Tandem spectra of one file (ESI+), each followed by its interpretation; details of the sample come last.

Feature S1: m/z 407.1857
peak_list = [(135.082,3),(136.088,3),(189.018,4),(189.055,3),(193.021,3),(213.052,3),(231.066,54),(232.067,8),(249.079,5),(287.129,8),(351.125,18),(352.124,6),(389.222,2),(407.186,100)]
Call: Ion C25H27O5+, likely [M+H]+ of C25H26O5; structure open. (p = 0.94). RT = 516 s.
Peaks:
- 135.082: C9H11O+
- 189.055: C11H9O3+
- 231.066: C13H11O4+ loss of C12H16O
- 249.079: C13H13O5+ loss of C12H14
- 287.129: C17H19O4+ loss of C8H8O
- 351.125: C21H19O5+ loss of C4H8
- 407.186: precursor

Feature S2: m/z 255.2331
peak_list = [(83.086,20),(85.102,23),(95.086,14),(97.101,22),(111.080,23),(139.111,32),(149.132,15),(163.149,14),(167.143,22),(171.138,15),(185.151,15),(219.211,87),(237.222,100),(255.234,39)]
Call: Composition C16H31O2+; not identified further. (p = 1.00). RT = 555 s.
Peaks:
- 83.086: C6H11+ loss of C10H20O2
- 85.102: C6H13+ loss of C10H18O2
- 95.086: C7H11+ loss of C9H20O2
- 97.101: C7H13+ loss of C9H18O2
- 111.080: C7H11O+ loss of C9H20O
- 139.111: C9H15O+ loss of C7H16O
- 167.143: C11H19O+ loss of C5H12O
- 171.138: C10H19O2+ loss of C6H12
- 219.211: C16H27+ loss of 2 H2O
- 237.222: C16H29O+ loss of H2O
- 255.234: precursor

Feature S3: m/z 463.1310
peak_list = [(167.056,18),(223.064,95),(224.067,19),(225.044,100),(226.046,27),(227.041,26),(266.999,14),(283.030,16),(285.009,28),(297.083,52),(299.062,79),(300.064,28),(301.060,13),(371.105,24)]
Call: Composition C23H22F3N2O3S+; not identified further. (p = 0.92). RT = 545 s.
Peaks:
- 227.041: C13H5F2N2+

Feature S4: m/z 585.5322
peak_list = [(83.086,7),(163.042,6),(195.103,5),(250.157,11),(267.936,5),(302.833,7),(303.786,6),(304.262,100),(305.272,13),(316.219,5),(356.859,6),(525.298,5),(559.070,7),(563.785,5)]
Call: Composition C36H70N2NaO2+; not identified further. Another ion of the same compound would help confirm this. (p = 0.95). RT = 565 s.
Peaks:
- 83.086: C6H11+

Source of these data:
Species: Citrus sinensis
Acquired on: maXis 4G
Preparation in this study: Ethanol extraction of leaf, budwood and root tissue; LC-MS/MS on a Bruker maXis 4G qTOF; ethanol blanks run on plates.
Health: Survivor
Material: Roots
Strain: Ruby Red scion
Extract: ethanol
Genotype: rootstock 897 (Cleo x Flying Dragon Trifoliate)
Disease rating: 2
Setting: orchard grove
Study: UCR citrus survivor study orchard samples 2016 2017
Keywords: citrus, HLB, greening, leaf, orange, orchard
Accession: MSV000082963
